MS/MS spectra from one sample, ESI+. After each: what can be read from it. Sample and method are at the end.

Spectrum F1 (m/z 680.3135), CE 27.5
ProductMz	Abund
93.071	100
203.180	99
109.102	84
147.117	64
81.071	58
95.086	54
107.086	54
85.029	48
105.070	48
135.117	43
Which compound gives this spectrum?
Likely formula C30H46O16 ([M+NH4]+, ion C30H50NO16+). Confidence 0.96.
Peak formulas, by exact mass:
m/z 203.180 C15H23+
m/z 147.117 C11H15+
m/z 135.117 C10H15+
m/z 109.102 C8H13+
m/z 107.086 C8H11+
m/z 105.070 C8H9+
m/z 95.086 C7H11+
m/z 93.071 C7H9+
m/z 85.029 C4H5O2+
m/z 81.071 C6H9+

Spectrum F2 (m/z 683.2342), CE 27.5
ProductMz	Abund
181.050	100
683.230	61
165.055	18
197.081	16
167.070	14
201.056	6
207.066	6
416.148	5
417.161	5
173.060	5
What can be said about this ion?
Unknown.

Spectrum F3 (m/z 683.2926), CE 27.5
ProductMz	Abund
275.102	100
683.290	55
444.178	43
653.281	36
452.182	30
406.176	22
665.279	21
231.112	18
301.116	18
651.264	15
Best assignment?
Ion C33H38F3N8O5+; neutral C33H37F3N8O5, RDBE 18; structure open.
Peak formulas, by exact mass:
m/z 683.290 C33H38F3N8O5+ precursor
m/z 665.279 C33H36F3N8O4+ loss of H2O
m/z 653.281 C32H36F3N8O4+ loss of CH2O
m/z 651.264 C32H34F3N8O4+ loss of CH4O
m/z 406.176 C23H24N3O4+

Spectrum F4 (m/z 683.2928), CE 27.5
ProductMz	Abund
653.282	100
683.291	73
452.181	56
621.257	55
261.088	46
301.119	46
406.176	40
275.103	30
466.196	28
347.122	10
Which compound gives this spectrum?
No confident match or formula.

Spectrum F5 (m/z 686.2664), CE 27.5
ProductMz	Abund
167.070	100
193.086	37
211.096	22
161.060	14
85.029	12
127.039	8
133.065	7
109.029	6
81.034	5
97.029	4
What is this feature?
Likely formula C31H40O16 ([M+NH4]+, ion C31H44NO16+). Confidence 0.94.
Peak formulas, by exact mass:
m/z 211.096 C11H15O4+
m/z 193.086 C11H13O3+
m/z 167.070 C9H11O3+
m/z 161.060 C10H9O2+
m/z 133.065 C9H9O+
m/z 127.039 C6H7O3+
m/z 109.029 C6H5O2+
m/z 97.029 C5H5O2+
m/z 85.029 C4H5O2+
m/z 81.034 C5H5O+

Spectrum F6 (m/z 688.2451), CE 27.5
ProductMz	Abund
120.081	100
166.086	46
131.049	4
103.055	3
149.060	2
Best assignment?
Level 4: C30H42NO17+.
Peak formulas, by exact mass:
m/z 166.086 C9H12NO2+

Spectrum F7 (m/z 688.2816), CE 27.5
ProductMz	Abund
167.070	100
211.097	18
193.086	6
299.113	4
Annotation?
Likely formula C31H42O16 ([M+NH4]+, ion C31H46NO16+). Class: Lignan glycosides. Confidence 0.86.
Peak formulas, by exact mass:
m/z 299.113 C14H19O7+
m/z 211.097 C11H15O4+
m/z 193.086 C11H13O3+
m/z 167.070 C9H11O3+

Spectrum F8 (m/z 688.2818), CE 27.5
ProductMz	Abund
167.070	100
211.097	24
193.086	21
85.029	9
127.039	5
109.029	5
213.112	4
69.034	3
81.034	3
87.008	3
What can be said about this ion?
Likely formula C31H42O16 ([M+NH4]+, ion C31H46NO16+). Class: Lignan glycosides. Confidence 0.84.
Peak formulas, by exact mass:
m/z 213.112 C11H17O4+
m/z 211.097 C11H15O4+
m/z 193.086 C11H13O3+
m/z 167.070 C9H11O3+
m/z 127.039 C6H7O3+
m/z 109.029 C6H5O2+
m/z 85.029 C4H5O2+

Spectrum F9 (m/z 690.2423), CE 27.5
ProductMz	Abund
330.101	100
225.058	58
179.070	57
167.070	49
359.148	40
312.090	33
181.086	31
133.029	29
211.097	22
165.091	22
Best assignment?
Not annotated.

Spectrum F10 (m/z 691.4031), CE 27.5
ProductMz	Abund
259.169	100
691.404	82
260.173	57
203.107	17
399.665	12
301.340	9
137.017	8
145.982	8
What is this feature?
No annotation.

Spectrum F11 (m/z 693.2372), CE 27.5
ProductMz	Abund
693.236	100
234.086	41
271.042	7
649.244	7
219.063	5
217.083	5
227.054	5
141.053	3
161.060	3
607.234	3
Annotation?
Likely formula C31H42O16 ([M+Na]+, ion C31H42NaO16+). Confidence 0.99.
Chance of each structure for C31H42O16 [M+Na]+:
COc1cc(CCCO)cc(OC)c1OC(CO)Cc1cc(OC)c(OC2OC(COC(=O)CC(=O)O)C(O)C(O)C2O)c(OC)c1 (in silico) (8%)
COc1cc(CCCO)cc(OC)c1OC(C)C(O)c1cc(OC)c(OC2OC(COC(=O)CC(=O)O)C(O)C(O)C2O)c(OC)c1 (in silico) (3%)
not listed (89%)
Peak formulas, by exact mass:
m/z 693.236 C31H42NaO16+ precursor
m/z 271.042 C9H12NaO8+
m/z 234.086 C11H15NaO4+•
m/z 227.054 C8H12NaO6+
m/z 219.063 C10H12NaO4+
m/z 217.083 C11H14NaO3+
m/z 161.060 C10H9O2+
m/z 141.053 C5H10NaO3+

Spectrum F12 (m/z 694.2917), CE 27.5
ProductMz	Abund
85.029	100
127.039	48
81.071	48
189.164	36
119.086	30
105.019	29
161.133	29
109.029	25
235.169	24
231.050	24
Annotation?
Likely formula C30H44O17 ([M+NH4]+, ion C30H48NO17+). Confidence 0.78.
Peak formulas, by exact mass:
m/z 235.169 C15H23O2+
m/z 231.050 C9H11O7+
m/z 189.164 C14H21+
m/z 161.133 C12H17+
m/z 127.039 C6H7O3+
m/z 119.086 C9H11+
m/z 109.029 C6H5O2+
m/z 105.019 C3H5O4+
m/z 85.029 C4H5O2+
m/z 81.071 C6H9+

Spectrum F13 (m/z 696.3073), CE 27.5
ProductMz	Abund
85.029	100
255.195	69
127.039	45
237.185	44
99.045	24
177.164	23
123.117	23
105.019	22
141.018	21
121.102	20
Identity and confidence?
Tentative composition C30H50NO17+. Confidence 0.84.
Peak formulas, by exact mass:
m/z 255.195 C15H27O3+
m/z 237.185 C15H25O2+
m/z 177.164 C13H21+
m/z 141.018 C6H5O4+
m/z 127.039 C6H7O3+
m/z 123.117 C9H15+
m/z 121.102 C9H13+
m/z 105.019 C3H5O4+
m/z 99.045 C5H7O2+
m/z 85.029 C4H5O2+

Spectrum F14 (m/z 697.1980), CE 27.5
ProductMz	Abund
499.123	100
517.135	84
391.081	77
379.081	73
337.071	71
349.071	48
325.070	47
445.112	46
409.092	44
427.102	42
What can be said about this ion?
Likely formula C31H36O18 ([M+H]+, ion C31H37O18+). Class: Flavonoids. Confidence 0.97.
Peak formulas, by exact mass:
m/z 517.135 C25H25O12+
m/z 499.123 C25H23O11+
m/z 427.102 C22H19O9+
m/z 409.092 C22H17O8+
m/z 379.081 C21H15O7+
m/z 349.071 C20H13O6+
m/z 337.071 C19H13O6+
m/z 325.070 C18H13O6+

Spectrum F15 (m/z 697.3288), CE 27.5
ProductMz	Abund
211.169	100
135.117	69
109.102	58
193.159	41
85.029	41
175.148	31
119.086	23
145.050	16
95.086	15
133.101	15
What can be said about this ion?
Likely formula C31H52O17 ([M+H]+, ion C31H53O17+). Confidence 0.90.
Chance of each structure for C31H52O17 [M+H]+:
CC1=CC(=O)CC(C)(C)C1CCC(C)OC1OC(COC2OC(CO)C(O)C(O)C2O)C(O)C(O)C1OC1OC(CO)C(O)C(O)C1O (6%)
CC1=CC(=O)CC(C)(C)C1CCC(C)OC1OC(CO)C(OC2OC(CO)C(OC3OC(CO)C(O)C(O)C3O)C(O)C2O)C(O)C1O (6%)
CC1=CC(=O)CC(C)(C)C1CCC(C)OC1OC(COC2OC(CO)C(O)C(O)C2OC2OC(CO)C(O)C(O)C2O)C(O)C(O)C1O (3%)
not listed (85%)
Peak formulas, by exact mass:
m/z 211.169 C13H23O2+
m/z 193.159 C13H21O+
m/z 175.148 C13H19+
m/z 145.050 C6H9O4+
m/z 135.117 C10H15+
m/z 133.101 C10H13+
m/z 119.086 C9H11+
m/z 109.102 C8H13+
m/z 95.086 C7H11+
m/z 85.029 C4H5O2+

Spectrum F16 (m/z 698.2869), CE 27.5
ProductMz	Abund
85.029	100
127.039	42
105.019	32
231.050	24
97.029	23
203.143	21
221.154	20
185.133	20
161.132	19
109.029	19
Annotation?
Likely formula C29H44O18 ([M+NH4]+, ion C29H48NO18+). Confidence 0.72.
Chance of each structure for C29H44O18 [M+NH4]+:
CC1C(O)CC(OCC2OC(OC3C(CO)OC(OCc4ccccc4)C(O)C3O)C(O)C(O)C2O)(C(=O)O)OC1C(O)C(O)CO (10%)
not listed (90%)
Peak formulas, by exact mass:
m/z 231.050 C9H11O7+
m/z 221.154 C14H21O2+
m/z 203.143 C14H19O+
m/z 185.133 C14H17+
m/z 161.132 C12H17+
m/z 127.039 C6H7O3+
m/z 109.029 C6H5O2+
m/z 105.019 C3H5O4+
m/z 97.029 C5H5O2+
m/z 85.029 C4H5O2+

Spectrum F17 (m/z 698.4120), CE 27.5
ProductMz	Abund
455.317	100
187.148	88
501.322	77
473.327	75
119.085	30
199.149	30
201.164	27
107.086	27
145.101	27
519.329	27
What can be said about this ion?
Likely formula C36H56O12 ([M+NH4]+, ion C36H60NO12+). Confidence 0.96.
Peak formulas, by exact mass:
m/z 501.322 C30H45O6+
m/z 473.327 C29H45O5+
m/z 455.317 C29H43O4+
m/z 201.164 C15H21+
m/z 199.149 C15H19+
m/z 187.148 C14H19+
m/z 145.101 C11H13+
m/z 119.085 C9H11+
m/z 107.086 C8H11+

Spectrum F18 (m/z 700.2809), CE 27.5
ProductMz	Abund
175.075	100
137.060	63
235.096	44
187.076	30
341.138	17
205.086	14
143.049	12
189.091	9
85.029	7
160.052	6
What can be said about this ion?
[M+NH4]+ of Pinoresinol diglucoside (C32H42O16); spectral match. COc1cc(C2OCC3C(c4ccc(OC5OC(CO)C(O)C(O)C5O)c(OC)c4)OCC23)ccc1OC1OC(CO)C(O)C(O)C1O A positional isomer or stereoisomer could give the same spectrum.
Peak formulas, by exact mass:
m/z 341.138 C20H21O5+
m/z 235.096 C13H15O4+
m/z 205.086 C12H13O3+
m/z 189.091 C12H13O2+
m/z 187.076 C12H11O2+
m/z 175.075 C11H11O2+
m/z 143.049 C10H7O+
m/z 137.060 C8H9O2+
m/z 85.029 C4H5O2+

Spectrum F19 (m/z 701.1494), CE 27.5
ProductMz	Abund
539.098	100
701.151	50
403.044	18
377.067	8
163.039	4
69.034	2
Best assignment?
Likely formula C36H28O15 ([M+H]+, ion C36H29O15+). Confidence 1.00.
Peak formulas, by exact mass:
m/z 701.151 C36H29O15+ precursor
m/z 539.098 C30H19O10+
m/z 377.067 C21H13O7+
m/z 163.039 C9H7O3+

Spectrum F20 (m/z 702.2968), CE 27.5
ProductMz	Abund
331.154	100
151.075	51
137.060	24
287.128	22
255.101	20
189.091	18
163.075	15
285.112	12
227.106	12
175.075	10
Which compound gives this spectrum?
Likely formula C32H44O16 ([M+NH4]+, ion C32H48NO16+). Class: 2-arylbenzofuran flavonoids. Confidence 0.95.
Peak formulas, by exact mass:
m/z 331.154 C19H23O5+
m/z 287.128 C17H19O4+
m/z 285.112 C17H17O4+
m/z 255.101 C16H15O3+
m/z 227.106 C15H15O2+
m/z 189.091 C12H13O2+
m/z 175.075 C11H11O2+
m/z 163.075 C10H11O2+
m/z 151.075 C9H11O2+
m/z 137.060 C8H9O2+

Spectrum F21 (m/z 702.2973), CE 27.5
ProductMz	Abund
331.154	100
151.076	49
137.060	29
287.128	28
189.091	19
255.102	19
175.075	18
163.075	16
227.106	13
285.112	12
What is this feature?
Likely formula C32H44O16 ([M+NH4]+, ion C32H48NO16+). Confidence 0.94.
Peak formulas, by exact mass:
m/z 331.154 C19H23O5+
m/z 287.128 C17H19O4+
m/z 285.112 C17H17O4+
m/z 255.102 C16H15O3+
m/z 227.106 C15H15O2+
m/z 189.091 C12H13O2+
m/z 175.075 C11H11O2+
m/z 163.075 C10H11O2+
m/z 151.076 C9H11O2+
m/z 137.060 C8H9O2+

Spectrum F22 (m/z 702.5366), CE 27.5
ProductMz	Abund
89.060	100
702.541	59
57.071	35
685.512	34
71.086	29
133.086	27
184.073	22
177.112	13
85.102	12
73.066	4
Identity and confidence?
Likely formula C35H72O12 ([M+NH4]+, ion C35H76NO12+). Confidence 0.92.
Chance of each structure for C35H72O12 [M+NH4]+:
CCCCCCCCCCCCCOCCOCCOCCOCCOCCOCCOCCOCCOCCOCCOCCO (30%)
CC(C)CCCCCCCCCCOCCOCCOCCOCCOCCOCCOCCOCCOCCOCCOCCO (8%)
not listed (62%)
Peak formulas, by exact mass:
m/z 702.541 C35H76NO12+ precursor
m/z 685.512 C35H73O12+ loss of NH3
m/z 184.073 C9H12O4+•
m/z 177.112 C8H17O4+
m/z 133.086 C6H13O3+
m/z 89.060 C4H9O2+
m/z 85.102 C6H13+
m/z 73.066 C4H9O+
m/z 71.086 C5H11+
m/z 57.071 C4H9+

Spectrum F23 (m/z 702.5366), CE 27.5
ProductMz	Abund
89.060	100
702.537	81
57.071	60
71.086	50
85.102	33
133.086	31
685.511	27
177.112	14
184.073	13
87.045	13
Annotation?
Likely formula C35H72O12 ([M+NH4]+, ion C35H76NO12+). Class: Organooxygen compounds. Confidence 0.93.
Chance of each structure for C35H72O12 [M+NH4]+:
CCCCCCCCCCCCCOCCOCCOCCOCCOCCOCCOCCOCCOCCOCCOCCO (30%)
CC(C)CCCCCCCCCCOCCOCCOCCOCCOCCOCCOCCOCCOCCOCCOCCO (8%)
not listed (62%)
Peak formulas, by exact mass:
m/z 702.537 C35H76NO12+ precursor
m/z 685.511 C35H73O12+ loss of NH3
m/z 184.073 C9H12O4+•
m/z 177.112 C8H17O4+
m/z 133.086 C6H13O3+
m/z 89.060 C4H9O2+
m/z 87.045 C4H7O2+
m/z 85.102 C6H13+
m/z 71.086 C5H11+
m/z 57.071 C4H9+

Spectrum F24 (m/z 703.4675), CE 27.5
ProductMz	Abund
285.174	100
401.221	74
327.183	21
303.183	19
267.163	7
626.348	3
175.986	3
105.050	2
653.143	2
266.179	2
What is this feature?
Unknown.

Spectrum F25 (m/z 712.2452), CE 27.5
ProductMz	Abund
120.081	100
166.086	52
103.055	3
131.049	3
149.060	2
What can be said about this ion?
Precursor ion composition C32H42NO17+; no structure assigned.
Peak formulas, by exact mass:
m/z 166.086 C9H12NO2+

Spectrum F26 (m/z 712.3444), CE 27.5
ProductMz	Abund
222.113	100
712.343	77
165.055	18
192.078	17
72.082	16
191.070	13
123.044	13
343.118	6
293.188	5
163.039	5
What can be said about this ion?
No confident match or formula.

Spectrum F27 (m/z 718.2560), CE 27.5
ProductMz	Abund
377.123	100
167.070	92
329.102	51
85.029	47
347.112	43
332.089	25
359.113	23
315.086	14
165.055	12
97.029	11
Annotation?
Likely formula C31H40O18 ([M+NH4]+, ion C31H44NO18+). Confidence 0.99.
Peak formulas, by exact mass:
m/z 377.123 C19H21O8+
m/z 359.113 C19H19O7+
m/z 347.112 C18H19O7+
m/z 332.089 C17H16O7+•
m/z 329.102 C18H17O6+
m/z 167.070 C9H11O3+
m/z 165.055 C9H9O3+
m/z 97.029 C5H5O2+
m/z 85.029 C4H5O2+

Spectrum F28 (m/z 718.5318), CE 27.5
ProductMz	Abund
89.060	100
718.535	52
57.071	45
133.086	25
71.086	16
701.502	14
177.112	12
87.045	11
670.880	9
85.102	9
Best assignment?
Likely formula C35H72O13 ([M+NH4]+, ion C35H76NO13+). Class: Organooxygen compounds. Confidence 0.95.
Chance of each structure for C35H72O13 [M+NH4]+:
CCCCCCCCCCCOCCOCCOCCOCCOCCOCCOCCOCCOCCOCCOCCOCCO (48%)
not listed (52%)
Peak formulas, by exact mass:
m/z 718.535 C35H76NO13+ precursor
m/z 177.112 C8H17O4+
m/z 133.086 C6H13O3+
m/z 89.060 C4H9O2+
m/z 87.045 C4H7O2+
m/z 85.102 C6H13+
m/z 71.086 C5H11+
m/z 57.071 C4H9+

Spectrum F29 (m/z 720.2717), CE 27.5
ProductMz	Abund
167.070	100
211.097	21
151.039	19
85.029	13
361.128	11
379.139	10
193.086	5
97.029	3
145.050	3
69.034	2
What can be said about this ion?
C31H46NO18+ fits the precursor and fragments; [M+NH4]+ of C31H42O18. Structure not assigned.
Peak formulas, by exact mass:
m/z 379.139 C19H23O8+
m/z 361.128 C19H21O7+
m/z 211.097 C11H15O4+
m/z 193.086 C11H13O3+
m/z 167.070 C9H11O3+
m/z 151.039 C8H7O3+
m/z 85.029 C4H5O2+

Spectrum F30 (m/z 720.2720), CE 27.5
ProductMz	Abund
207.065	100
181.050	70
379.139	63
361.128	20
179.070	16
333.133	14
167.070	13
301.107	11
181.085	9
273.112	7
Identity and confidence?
Likely formula C31H42O18 ([M+NH4]+, ion C31H46NO18+). Confidence 0.99.
Peak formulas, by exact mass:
m/z 379.139 C19H23O8+
m/z 361.128 C19H21O7+
m/z 333.133 C18H21O6+
m/z 301.107 C17H17O5+
m/z 273.112 C16H17O4+
m/z 207.065 C11H11O4+
m/z 181.050 C9H9O4+
m/z 179.070 C10H11O3+
m/z 167.070 C9H11O3+

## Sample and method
Organism listed for the study: Selaginella moellendorffii
Instrument: Q Exactive
Project: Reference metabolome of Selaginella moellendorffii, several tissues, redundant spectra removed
